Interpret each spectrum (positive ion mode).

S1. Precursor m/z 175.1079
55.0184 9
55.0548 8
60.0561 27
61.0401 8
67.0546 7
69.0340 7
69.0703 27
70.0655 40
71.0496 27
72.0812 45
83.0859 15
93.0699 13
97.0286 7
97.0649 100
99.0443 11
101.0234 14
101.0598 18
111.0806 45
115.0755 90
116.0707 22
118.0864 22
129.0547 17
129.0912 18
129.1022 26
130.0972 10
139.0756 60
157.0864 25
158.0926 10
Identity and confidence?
Likely formula C7H14N2O3 ([M+H]+, ion C7H15N2O3+). Estimated probability 0.97. tR 22 s.
Annotated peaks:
129.1022 = C6H13N2O+ (CH2O2 lost)
129.0547 = C6H9O3+ (CH6N2 lost)
118.0864 = C5H12NO2+ (C2H3NO lost)
116.0707 = C5H10NO2+ (C2H5NO lost)
115.0755 = C6H11O2+ (CH4N2O lost)
101.0598 = C5H9O2+ (C2H6N2O lost)
101.0234 = C4H5O3+ (C3H10N2 lost)
99.0443 = C5H7O2+ (C2H8N2O lost)
97.0649 = C6H9O+ (CH6N2O2 lost)
97.0286 = C5H5O2+ (C2H10N2O lost)
83.0859 = C6H11+ (CH4N2O3 lost)
72.0812 = C4H10N+
71.0496 = C4H7O+
70.0655 = C4H8N+
69.0703 = C5H9+
69.0340 = C4H5O+
67.0546 = C5H7+
55.0548 = C4H7+
55.0184 = C3H3O+

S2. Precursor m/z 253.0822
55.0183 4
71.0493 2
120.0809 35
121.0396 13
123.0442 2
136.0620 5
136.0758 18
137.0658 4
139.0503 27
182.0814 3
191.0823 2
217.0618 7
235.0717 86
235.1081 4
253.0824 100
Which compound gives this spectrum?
Likely formula C11H12N2O5 ([M+H]+, ion C11H13N2O5+). Likely class: Pyridines and derivatives. Estimated probability 0.95. tR 23 s.
Annotated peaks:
253.0824 = C11H13N2O5+ (precursor)
235.0717 = C11H11N2O4+ (H2O lost)
217.0618 = C11H9N2O3+ (2 H2O lost)
139.0503 = C6H7N2O2+
136.0758 = C8H10NO+
121.0396 = C6H5N2O+
120.0809 = C8H10N+
55.0183 = C3H3O+
Structure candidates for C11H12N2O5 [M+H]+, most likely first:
O=C(O)CCCC(=O)Nc1ncccc1C(=O)O (in silico): 0.15
none of these: 0.85

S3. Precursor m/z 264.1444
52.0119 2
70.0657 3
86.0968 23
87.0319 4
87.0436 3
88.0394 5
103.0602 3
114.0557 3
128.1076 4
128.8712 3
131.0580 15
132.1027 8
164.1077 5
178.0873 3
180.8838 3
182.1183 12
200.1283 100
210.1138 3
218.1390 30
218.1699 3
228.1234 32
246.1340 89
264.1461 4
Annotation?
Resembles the [M+H]+ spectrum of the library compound (CC(C)CC(NC(C=O)C(O)C(O)C(O)CO)C(=O)O, m/z 294.1547); the precursor differs by -CH2O. Formula C11H21NO6, [M+H]+. The link is tentative. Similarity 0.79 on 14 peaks. tR 23 s.
Annotated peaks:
264.1461 = C11H22NO6+ (precursor)
246.1340 = C11H20NO5+ (H2O lost)
228.1234 = C11H18NO4+ (2 H2O lost)
218.1390 = C10H20NO4+ (CH2O2 lost)
210.1138 = C11H16NO3+ (3 H2O lost)
200.1283 = C10H18NO3+ (CH2O2 + H2O lost)
182.1183 = C10H16NO2+ (CH6O4 lost)
164.1077 = C10H14NO+
132.1027 = C6H14NO2+
128.1076 = C7H14NO+
114.0557 = C5H8NO2+
88.0394 = C3H6NO2+
87.0436 = C4H7O2+
86.0968 = C5H12N+

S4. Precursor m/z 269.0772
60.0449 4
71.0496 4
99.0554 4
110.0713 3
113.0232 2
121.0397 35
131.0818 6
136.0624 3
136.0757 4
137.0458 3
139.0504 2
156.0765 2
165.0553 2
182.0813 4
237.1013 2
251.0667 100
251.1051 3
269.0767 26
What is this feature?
Likely formula C11H12N2O6 ([M+H]+, ion C11H13N2O6+). Estimated probability 0.85. tR 24 s.
Annotated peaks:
269.0767 = C11H13N2O6+ (precursor)
251.0667 = C11H11N2O5+ (H2O lost)
182.0813 = C9H12NO3+ (C2HNO3 lost)
136.0757 = C8H10NO+
121.0397 = C6H5N2O+
71.0496 = C4H7O+
Structure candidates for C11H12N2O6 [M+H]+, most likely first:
2-[(2-oxo-1H-pyridine-3-carbonyl)amino]pentanedioic acid, O=C(O)CCC(NC(=O)c1ccc[nH]c1=O)C(=O)O: 0.10
none of these: 0.90

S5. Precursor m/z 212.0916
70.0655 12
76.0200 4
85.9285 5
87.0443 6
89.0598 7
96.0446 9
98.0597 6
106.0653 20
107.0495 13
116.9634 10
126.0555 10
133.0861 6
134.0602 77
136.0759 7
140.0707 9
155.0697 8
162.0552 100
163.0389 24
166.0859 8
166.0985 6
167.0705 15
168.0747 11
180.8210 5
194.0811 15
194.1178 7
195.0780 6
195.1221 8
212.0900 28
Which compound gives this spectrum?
The ion is C10H14NO4+. Estimated probability 1.00. tR 25 s.
Annotated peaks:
212.0900 = C10H14NO4+ (precursor)
194.0811 = C10H12NO3+ (H2O lost)
167.0705 = C9H11O3+ (CH3NO lost)
166.0859 = C9H12NO2+ (CH2O2 lost)
163.0389 = C9H7O3+ (CH7NO lost)
162.0552 = C9H8NO2+ (CH6O2 lost)
155.0697 = C8H11O3+ (C2H3NO lost)
140.0707 = C7H10NO2+ (C3H4O2 lost)
136.0759 = C8H10NO+ (C2H4O3 lost)
134.0602 = C8H8NO+ (C2H6O3 lost)
126.0555 = C6H8NO2+ (C4H6O2 lost)
107.0495 = C7H7O+
106.0653 = C7H8N+
98.0597 = C5H8NO+
96.0446 = C5H6NO+
89.0598 = C4H9O2+
87.0443 = C4H7O2+
70.0655 = C4H8N+

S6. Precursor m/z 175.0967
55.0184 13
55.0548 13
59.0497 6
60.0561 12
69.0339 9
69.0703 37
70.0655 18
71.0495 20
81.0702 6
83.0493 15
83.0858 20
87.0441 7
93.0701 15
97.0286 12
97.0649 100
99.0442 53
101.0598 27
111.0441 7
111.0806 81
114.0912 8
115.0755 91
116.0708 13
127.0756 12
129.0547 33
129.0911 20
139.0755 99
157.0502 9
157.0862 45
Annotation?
Best formula C8H14O4 as [M+H]+; not identified further. tR 26 s.
Annotated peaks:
157.0862 = C8H13O3+ (H2O lost)
139.0755 = C8H11O2+ (2 H2O lost)
129.0911 = C7H13O2+ (CH2O2 lost)
129.0547 = C6H9O3+ (C2H6O lost)
127.0756 = C7H11O2+ (CH4O2 lost)
115.0755 = C6H11O2+ (C2H4O2 lost)
111.0806 = C7H11O+ (CH2O2 + H2O lost)
111.0441 = C6H7O2+ (C2H8O2 lost)
101.0598 = C5H9O2+ (C3H6O2 lost)
99.0442 = C5H7O2+ (C3H8O2 lost)
97.0649 = C6H9O+ (C2H6O3 lost)
97.0286 = C5H5O2+ (C3H10O2 lost)
93.0701 = C7H9+ (CH6O4 lost)
87.0441 = C4H7O2+ (C4H8O2 lost)
83.0858 = C6H11+ (C2H4O4 lost)
83.0493 = C5H7O+ (C3H8O3 lost)
81.0702 = C6H9+ (C2H6O4 lost)
71.0495 = C4H7O+
69.0703 = C5H9+
69.0339 = C4H5O+
59.0497 = C3H7O+
55.0548 = C4H7+
55.0184 = C3H3O+

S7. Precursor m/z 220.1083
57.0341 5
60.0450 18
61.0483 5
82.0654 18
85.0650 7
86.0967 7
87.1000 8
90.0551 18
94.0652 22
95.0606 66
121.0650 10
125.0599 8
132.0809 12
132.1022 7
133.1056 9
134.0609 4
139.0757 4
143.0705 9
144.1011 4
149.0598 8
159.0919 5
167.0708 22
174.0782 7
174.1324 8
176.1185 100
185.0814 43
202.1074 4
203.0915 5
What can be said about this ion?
Likely formula C11H13N3O2 ([M+H]+, ion C11H14N3O2+). Estimated probability 0.92. tR 28 s.
Annotated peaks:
176.1185 = C10H14N3+ (CO2 lost)
159.0919 = C10H11N2+ (CH3NO2 lost)
149.0598 = C9H9O2+ (C2H5N3 lost)
132.0809 = C9H10N+ (C2H4N2O2 lost)
125.0599 = C7H9O2+ (C4H5N3 lost)
121.0650 = C8H9O+ (C3H5N3O lost)
95.0606 = C5H7N2+
94.0652 = C6H8N+
90.0551 = C3H8NO2+
85.0650 = C5H9O+
82.0654 = C5H8N+
60.0450 = C2H6NO+
57.0341 = C3H5O+

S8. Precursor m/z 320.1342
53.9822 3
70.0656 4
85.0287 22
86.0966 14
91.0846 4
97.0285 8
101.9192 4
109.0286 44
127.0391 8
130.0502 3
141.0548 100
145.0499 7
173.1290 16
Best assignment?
The ion is C13H22NO8+. Estimated probability 1.00. tR 29 s.
Annotated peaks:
145.0499 = C6H9O4+
141.0548 = C7H9O3+
127.0391 = C6H7O3+
109.0286 = C6H5O2+
97.0285 = C5H5O2+
85.0287 = C4H5O2+

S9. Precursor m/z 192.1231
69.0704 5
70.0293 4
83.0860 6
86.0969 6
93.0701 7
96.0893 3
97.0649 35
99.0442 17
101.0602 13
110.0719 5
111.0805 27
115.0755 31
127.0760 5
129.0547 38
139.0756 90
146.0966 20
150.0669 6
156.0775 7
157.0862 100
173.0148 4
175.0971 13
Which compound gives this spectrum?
The ion is C8H18NO4+. Estimated probability 1.00. tR 29 s.
Annotated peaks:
175.0971 = C8H15O4+ (NH3 lost)
157.0862 = C8H13O3+ (H2O + NH3 lost)
139.0756 = C8H11O2+ (2 H2O + NH3 lost)
129.0547 = C6H9O3+ (C2H9NO lost)
127.0760 = C7H11O2+ (CH7NO2 lost)
115.0755 = C6H11O2+ (C2H7NO2 lost)
111.0805 = C7H11O+ (CH7NO3 lost)
101.0602 = C5H9O2+ (C3H9NO2 lost)
99.0442 = C5H7O2+ (C3H11NO2 lost)
97.0649 = C6H9O+ (C2H9NO3 lost)
93.0701 = C7H9+ (CH9NO4 lost)
83.0860 = C6H11+
69.0704 = C5H9+

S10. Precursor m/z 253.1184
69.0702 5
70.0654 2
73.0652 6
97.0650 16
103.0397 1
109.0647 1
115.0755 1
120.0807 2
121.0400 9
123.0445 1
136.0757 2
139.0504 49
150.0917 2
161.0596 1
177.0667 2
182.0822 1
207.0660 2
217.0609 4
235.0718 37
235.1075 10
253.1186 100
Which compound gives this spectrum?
Likely formula C12H16N2O4 ([M+H]+, ion C12H17N2O4+). Estimated probability 0.95. tR 29 s.
Annotated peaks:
253.1186 = C12H17N2O4+ (precursor)
235.1075 = C12H15N2O3+ (H2O lost)
177.0667 = C9H9N2O2+ (C3H8O2 lost)
139.0504 = C6H7N2O2+
121.0400 = C6H5N2O+
120.0807 = C8H10N+
97.0650 = C6H9O+
73.0652 = C4H9O+
69.0702 = C5H9+

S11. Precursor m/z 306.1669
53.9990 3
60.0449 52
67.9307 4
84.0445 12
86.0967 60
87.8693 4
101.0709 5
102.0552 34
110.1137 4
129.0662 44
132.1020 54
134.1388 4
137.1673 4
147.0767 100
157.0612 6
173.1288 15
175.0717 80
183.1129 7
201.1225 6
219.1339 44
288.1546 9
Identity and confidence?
Likely formula C12H23N3O6 ([M+H]+, ion C12H24N3O6+). Likely class: Polypeptides. Estimated probability 1.00. tR 30 s.
Annotated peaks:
219.1339 = C9H19N2O4+ (C3H5NO2 lost)
183.1129 = C9H15N2O2+
175.0717 = C6H11N2O4+
173.1288 = C8H17N2O2+
157.0612 = C6H9N2O3+
147.0767 = C5H11N2O3+
132.1020 = C6H14NO2+
129.0662 = C5H9N2O2+
102.0552 = C4H8NO2+
101.0709 = C4H9N2O+
86.0967 = C5H12N+
84.0445 = C4H6NO+
60.0449 = C2H6NO+
Structure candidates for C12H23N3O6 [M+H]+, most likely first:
Ser-Ser-Leu, CC(C)CC(NC(=O)C(CO)NC(=O)C(N)CO)C(=O)O: 0.49
Ser-Ser-Ile, CCC(C)C(NC(=O)C(CO)NC(=O)C(N)CO)C(=O)O: 0.10
none of these: 0.41

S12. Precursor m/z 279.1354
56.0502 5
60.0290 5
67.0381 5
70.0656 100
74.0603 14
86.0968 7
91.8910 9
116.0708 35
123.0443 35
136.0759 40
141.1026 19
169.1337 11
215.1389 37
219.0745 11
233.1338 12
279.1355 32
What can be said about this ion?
Likely formula C14H18N2O4 ([M+H]+, ion C14H19N2O4+). Estimated probability 0.95. tR 31 s.
Annotated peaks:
279.1355 = C14H19N2O4+ (precursor)
141.1026 = C7H13N2O+
136.0759 = C8H10NO+
123.0443 = C7H7O2+
116.0708 = C5H10NO2+
86.0968 = C5H12N+
74.0603 = C3H8NO+
70.0656 = C4H8N+
56.0502 = C3H6N+
Structure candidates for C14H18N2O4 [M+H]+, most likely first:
tyrosyl-proline, NC(Cc1ccc(O)cc1)C(=O)N1CCCC1C(=O)O: 0.30
prolyltyrosine, O=C(O)C(Cc1ccc(O)cc1)NC(=O)C1CCCN1: 0.12
none of these: 0.58

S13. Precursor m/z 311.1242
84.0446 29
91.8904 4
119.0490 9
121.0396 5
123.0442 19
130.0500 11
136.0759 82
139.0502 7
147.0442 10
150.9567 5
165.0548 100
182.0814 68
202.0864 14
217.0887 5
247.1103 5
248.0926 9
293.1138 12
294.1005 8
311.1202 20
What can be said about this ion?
[M+H]+, C14H18N2O6, NC(CCC(=O)NC(Cc1ccc(O)cc1)C(=O)O)C(=O)O, Glutamyltyrosine [level 2]. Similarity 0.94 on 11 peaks. tR 32 s.
Annotated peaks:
248.0926 = C13H14NO4+ (CH5NO2 lost)
202.0864 = C12H12NO2+
182.0814 = C9H12NO3+ (piece *NC(Cc1ccc(O)cc1)C(=O)O)
165.0548 = C9H9O3+ (piece *C(Cc1ccc(O)cc1)C(=O)O)
147.0442 = C9H7O2+
136.0759 = C8H10NO+ tyrosine immonium
130.0500 = C5H8NO3+ (piece *C(=O)CCC(N)C(=O)O)
123.0442 = C7H7O2+
119.0490 = C8H7O+
84.0446 = C4H6NO+

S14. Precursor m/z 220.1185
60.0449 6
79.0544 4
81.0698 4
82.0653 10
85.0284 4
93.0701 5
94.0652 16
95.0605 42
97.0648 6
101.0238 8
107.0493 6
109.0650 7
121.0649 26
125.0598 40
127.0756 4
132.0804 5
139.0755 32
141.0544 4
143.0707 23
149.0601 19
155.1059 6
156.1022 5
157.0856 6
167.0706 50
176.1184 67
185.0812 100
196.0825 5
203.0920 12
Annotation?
Likely formula C9H14O5 ([M+NH4]+, ion C9H18NO5+). Estimated probability 0.98. tR 35 s.
Annotated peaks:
203.0920 = C9H15O5+ (NH3 lost)
185.0812 = C9H13O4+ (H2O + NH3 lost)
167.0706 = C9H11O3+ (2 H2O + NH3 lost)
157.0856 = C8H13O3+ (CH5NO2 lost)
156.1022 = C8H14NO2+ (CH2O2 + H2O lost)
149.0601 = C9H9O2+ (H9NO3 lost)
143.0707 = C7H11O3+ (C2H7NO2 lost)
141.0544 = C7H9O3+ (C2H9NO2 lost)
139.0755 = C8H11O2+ (CH7NO3 lost)
127.0756 = C7H11O2+ (C2H7NO3 lost)
125.0598 = C7H9O2+ (C2H9NO3 lost)
121.0649 = C8H9O+ (CH9NO4 lost)
109.0650 = C7H9O+
107.0493 = C7H7O+
101.0238 = C4H5O3+
93.0701 = C7H9+
81.0698 = C6H9+
Structure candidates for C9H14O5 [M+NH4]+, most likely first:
O=C(O)CCC1CCC(CC(=O)O)O1 (in silico): 0.12
none of these: 0.88

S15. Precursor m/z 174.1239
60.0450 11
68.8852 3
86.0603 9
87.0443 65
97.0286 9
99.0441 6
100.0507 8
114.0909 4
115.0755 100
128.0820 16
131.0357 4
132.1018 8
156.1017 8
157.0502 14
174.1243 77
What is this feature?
Likely formula C7H15N3O2 ([M+H]+, ion C7H16N3O2+). Likely class: Carboxylic acids and derivatives. Estimated probability 0.97. tR 37 s.
Annotated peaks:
174.1243 = C7H16N3O2+ (precursor)
132.1018 = C6H14NO2+ (CH2N2 lost)
128.0820 = C5H10N3O+ (C2H6O lost)
115.0755 = C6H11O2+ (CH5N3 lost)
100.0507 = C3H6N3O+ (C4H10O lost)
99.0441 = C5H7O2+ (C2H9N3 lost)
87.0443 = C4H7O2+ (C3H9N3 lost)
86.0603 = C4H8NO+ (C3H8N2O lost)
60.0450 = C2H6NO+
Structure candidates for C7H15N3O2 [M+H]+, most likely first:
ethyl 4-(diaminomethylideneamino)butanoate, CCOC(=O)CCCNC(=N)N (in silico): 0.17
none of these: 0.83

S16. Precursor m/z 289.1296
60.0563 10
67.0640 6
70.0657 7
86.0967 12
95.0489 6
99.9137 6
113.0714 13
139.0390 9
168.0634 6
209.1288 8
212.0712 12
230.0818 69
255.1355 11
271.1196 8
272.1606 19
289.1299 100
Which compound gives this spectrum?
Ion formula probably C14H17N4O3+. Estimated probability 0.51. tR 37 s.
Annotated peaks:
289.1299 = C14H17N4O3+ (precursor)
271.1196 = C14H15N4O2+ (H2O lost)
230.0818 = C13H12NO3+ (CH5N3 lost)
212.0712 = C13H10NO2+ (CH7N3O lost)
139.0390 = C7H7O3+
113.0714 = C5H9N2O+
95.0489 = C6H7O+
86.0967 = C5H12N+
70.0657 = C4H8N+

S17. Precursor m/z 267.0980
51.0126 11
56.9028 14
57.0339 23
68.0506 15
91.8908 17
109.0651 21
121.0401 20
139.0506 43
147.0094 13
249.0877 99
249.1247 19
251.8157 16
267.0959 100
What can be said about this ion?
The ion is C12H15N2O5+. Estimated probability 0.99. tR 37 s.
Annotated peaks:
267.0959 = C12H15N2O5+ (precursor)
249.0877 = C12H13N2O4+ (H2O lost)
139.0506 = C6H7N2O2+
121.0401 = C6H5N2O+
109.0651 = C7H9O+
57.0339 = C3H5O+

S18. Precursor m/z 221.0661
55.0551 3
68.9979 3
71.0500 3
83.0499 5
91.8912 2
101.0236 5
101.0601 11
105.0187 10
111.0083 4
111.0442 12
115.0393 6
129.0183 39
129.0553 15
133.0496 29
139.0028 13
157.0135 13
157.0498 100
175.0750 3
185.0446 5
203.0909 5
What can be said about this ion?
Likely formula C8H12O7 ([M+H]+, ion C8H13O7+). Likely class: Carboxylic acids and derivatives. Estimated probability 1.00. tR 44 s.
Annotated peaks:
185.0446 = C8H9O5+ (2 H2O lost)
157.0498 = C7H9O4+ (CH2O2 + H2O lost)
157.0135 = C6H5O5+ (C2H8O2 lost)
133.0496 = C5H9O4+ (C3H4O3 lost)
129.0553 = C6H9O3+ (C2H4O4 lost)
129.0183 = C5H5O4+ (C3H8O3 lost)
115.0393 = C5H7O3+
111.0442 = C6H7O2+
105.0187 = C3H5O4+
101.0601 = C5H9O2+
101.0236 = C4H5O3+
83.0499 = C5H7O+
Structure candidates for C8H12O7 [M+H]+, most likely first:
2-(2-ethoxy-2-oxoethyl)-2-hydroxybutanedioic acid, CCOC(=O)CC(O)(CC(=O)O)C(=O)O: 0.07
2-ethoxypropane-1,2,3-tricarboxylic acid, CCOC(CC(=O)O)(CC(=O)O)C(=O)O: 0.03
3-ethoxycarbonyl-3-hydroxypentanedioic acid, CCOC(=O)C(O)(CC(=O)O)CC(=O)O: 0.03
none of these: 0.87

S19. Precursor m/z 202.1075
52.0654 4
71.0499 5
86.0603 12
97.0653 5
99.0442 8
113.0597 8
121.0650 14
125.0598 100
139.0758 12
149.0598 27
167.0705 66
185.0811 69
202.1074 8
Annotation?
The ion is C9H16NO4+. Estimated probability 1.00. tR 49 s.
Annotated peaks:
202.1074 = C9H16NO4+ (precursor)
185.0811 = C9H13O4+ (NH3 lost)
167.0705 = C9H11O3+ (H2O + NH3 lost)
149.0598 = C9H9O2+ (2 H2O + NH3 lost)
139.0758 = C8H11O2+ (CH5NO2 lost)
125.0598 = C7H9O2+ (C2H7NO2 lost)
121.0650 = C8H9O+ (CH7NO3 lost)
113.0597 = C6H9O2+ (C3H7NO2 lost)
99.0442 = C5H7O2+
97.0653 = C6H9O+
71.0499 = C4H7O+

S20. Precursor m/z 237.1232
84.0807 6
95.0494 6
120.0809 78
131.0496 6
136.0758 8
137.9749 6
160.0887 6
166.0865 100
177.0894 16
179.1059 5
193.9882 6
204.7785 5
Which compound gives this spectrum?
Likely formula C12H16N2O3 ([M+H]+, ion C12H17N2O3+). Estimated probability 0.96. tR 57 s.
Annotated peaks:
166.0865 = C9H12NO2+ (C3H5NO lost)
136.0758 = C8H10NO+
131.0496 = C9H7O+
120.0809 = C8H10N+
95.0494 = C6H7O+
84.0807 = C5H10N+
Structure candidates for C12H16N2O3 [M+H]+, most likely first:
Ala-phe, CC(N)C(=O)NC(Cc1ccccc1)C(=O)O: 0.30
none of these: 0.70

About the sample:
Organism or sample type: Homo sapiens
MS platform: Q Exactive
Material: skin swab
Study: Pharm vs Control Skin study
Repository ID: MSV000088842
